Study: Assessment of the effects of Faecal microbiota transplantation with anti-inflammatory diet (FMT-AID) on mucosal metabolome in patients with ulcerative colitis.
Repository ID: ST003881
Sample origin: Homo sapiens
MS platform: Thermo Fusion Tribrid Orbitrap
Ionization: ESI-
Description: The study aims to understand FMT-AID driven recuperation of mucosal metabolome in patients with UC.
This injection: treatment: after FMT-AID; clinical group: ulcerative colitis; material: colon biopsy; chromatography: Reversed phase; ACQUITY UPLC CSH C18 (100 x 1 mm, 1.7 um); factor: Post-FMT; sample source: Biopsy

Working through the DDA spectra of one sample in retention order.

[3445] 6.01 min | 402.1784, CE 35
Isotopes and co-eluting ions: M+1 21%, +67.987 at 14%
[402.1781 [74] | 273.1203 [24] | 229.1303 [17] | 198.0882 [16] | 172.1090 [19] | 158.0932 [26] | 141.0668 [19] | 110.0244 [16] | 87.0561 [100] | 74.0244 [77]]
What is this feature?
Ion C19H24N5O5-, likely [M-H]- of C19H25N5O5; structure open. (p = 0.98).
Peaks:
- m/z 74.0244 C2H4NO2-
- m/z 87.0561 C3H7N2O-
- m/z 110.0244 C5H4NO2-
- m/z 141.0668 C6H9N2O2-
- m/z 158.0932 C6H12N3O2-
- m/z 172.1090 C7H14N3O2-
- m/z 198.0882 C8H12N3O3-
- m/z 229.1303 C9H17N4O3-
- m/z 273.1203 C10H17N4O5-
- m/z 402.1781 precursor
Possible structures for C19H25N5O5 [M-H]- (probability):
- CC(N)C(=O)NC(C)C(=O)NC(Cc1c[nH]c2ccccc12)C(=O)NCC(=O)O (in silico): 22%
- something else: 78%

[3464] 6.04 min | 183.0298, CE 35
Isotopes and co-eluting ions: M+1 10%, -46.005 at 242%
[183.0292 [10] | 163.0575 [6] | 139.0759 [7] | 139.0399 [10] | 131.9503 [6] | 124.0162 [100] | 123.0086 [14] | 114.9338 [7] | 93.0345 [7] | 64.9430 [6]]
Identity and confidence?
Ion formula C8H7O5-; adduct and structure open. Class: Benzene and substituted derivatives. (p = 1.00).
Peaks:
- m/z 93.0345 C6H5O-
- m/z 124.0162 C6H4O3-•
- m/z 139.0399 C7H7O3-
- m/z 183.0292 precursor

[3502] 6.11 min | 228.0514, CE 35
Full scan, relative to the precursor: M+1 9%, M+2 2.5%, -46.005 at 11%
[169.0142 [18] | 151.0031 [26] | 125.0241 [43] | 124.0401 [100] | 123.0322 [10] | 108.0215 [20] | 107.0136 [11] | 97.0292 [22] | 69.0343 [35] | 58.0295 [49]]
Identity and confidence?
Ion formula C9H10NO6-; adduct and structure open. (p = 1.00).
Peaks:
- m/z 58.0295 C2H4NO-
- m/z 69.0343 C4H5O-
- m/z 97.0292 C5H5O2-
- m/z 108.0215 C6H4O2-•
- m/z 123.0322 C6H5NO2-•
- m/z 124.0401 C6H6NO2-
- m/z 125.0241 C6H5O3-
- m/z 169.0142 C7H5O5-

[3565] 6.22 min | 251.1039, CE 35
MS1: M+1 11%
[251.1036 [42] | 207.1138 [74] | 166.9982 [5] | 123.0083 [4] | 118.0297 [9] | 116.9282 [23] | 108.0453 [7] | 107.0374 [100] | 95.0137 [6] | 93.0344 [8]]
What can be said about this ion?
Ion C12H15N2O4-, likely [M-H]- of C12H16N2O4; structure open. (p = 0.98).
Peaks:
- m/z 93.0344 C6H5O-
- m/z 95.0137 C5H3O2-
- m/z 107.0374 C6H5NO-•
- m/z 108.0453 C6H6NO-
- m/z 118.0297 C7H4NO-
- m/z 207.1138 C11H15N2O2-
- m/z 251.1036 precursor
Possible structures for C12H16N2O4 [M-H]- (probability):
- CC(C)C(N)C(=O)Nc1ccc(O)c(C(=O)O)c1: 24%
- something else: 76%

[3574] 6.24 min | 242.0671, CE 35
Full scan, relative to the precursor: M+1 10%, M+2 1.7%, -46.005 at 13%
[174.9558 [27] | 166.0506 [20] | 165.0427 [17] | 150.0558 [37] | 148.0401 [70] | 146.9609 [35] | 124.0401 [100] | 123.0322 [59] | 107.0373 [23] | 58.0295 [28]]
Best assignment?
Ion formula C10H12NO6-; adduct and structure open. (p = 0.98).
Peaks:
- m/z 58.0295 C2H4NO-
- m/z 107.0373 C6H5NO-•
- m/z 123.0322 C6H5NO2-•
- m/z 124.0401 C6H6NO2-
- m/z 148.0401 C8H6NO2-
- m/z 150.0558 C8H8NO2-
- m/z 165.0427 C8H7NO3-•
- m/z 166.0506 C8H8NO3-

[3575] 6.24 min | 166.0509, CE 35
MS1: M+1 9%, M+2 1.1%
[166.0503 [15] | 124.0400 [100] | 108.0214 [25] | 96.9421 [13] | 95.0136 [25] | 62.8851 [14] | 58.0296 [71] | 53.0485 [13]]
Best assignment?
Ion formula C8H8NO3-; adduct and structure open. (p = 1.00).
Peaks:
- m/z 58.0296 C2H4NO-
- m/z 95.0136 C5H3O2-
- m/z 108.0214 C6H4O2-•
- m/z 124.0400 C6H6NO2-
- m/z 166.0503 precursor

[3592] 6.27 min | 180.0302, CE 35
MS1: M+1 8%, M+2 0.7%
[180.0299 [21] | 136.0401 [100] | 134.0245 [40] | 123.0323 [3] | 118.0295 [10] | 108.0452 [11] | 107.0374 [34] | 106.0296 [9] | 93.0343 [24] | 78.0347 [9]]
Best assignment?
Ion formula C8H6NO4-; adduct and structure open. (p = 1.00).
Peaks:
- m/z 78.0347 C5H4N-
- m/z 93.0343 C6H5O-
- m/z 106.0296 C6H4NO-
- m/z 107.0374 C6H5NO-•
- m/z 108.0452 C6H6NO-
- m/z 118.0295 C7H4NO-
- m/z 134.0245 C7H4NO2-
- m/z 136.0401 C7H6NO2-
- m/z 180.0299 precursor

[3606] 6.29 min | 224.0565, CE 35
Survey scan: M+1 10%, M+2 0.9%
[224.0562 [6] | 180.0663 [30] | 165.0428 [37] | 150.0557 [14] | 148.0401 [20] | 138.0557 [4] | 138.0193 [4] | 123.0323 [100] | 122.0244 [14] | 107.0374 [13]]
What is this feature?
Ion C10H10NO5-, likely [M-H]- of C10H11NO5; structure open. Class: Benzene and substituted derivatives. (p = 1.00).
Peaks:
- m/z 107.0374 C6H5NO-•
- m/z 122.0244 C6H4NO2-
- m/z 123.0323 C6H5NO2-•
- m/z 138.0193 C6H4NO3-
- m/z 138.0557 C7H8NO2-
- m/z 148.0401 C8H6NO2-
- m/z 150.0557 C8H8NO2-
- m/z 165.0428 C8H7NO3-•
- m/z 180.0663 C9H10NO3-
- m/z 224.0562 precursor
Possible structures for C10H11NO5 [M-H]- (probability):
- 3-acetamido-4-hydroxy-5-methoxybenzoic acid, COc1cc(C(=O)O)cc(NC(C)=O)c1O: 14%
- COc1c(O)cc(C(=O)O)cc1NC(C)=O (in silico): 7%
- COc1cc(O)c(C(=O)O)cc1NC(C)=O (in silico): 3%
- something else: 76%
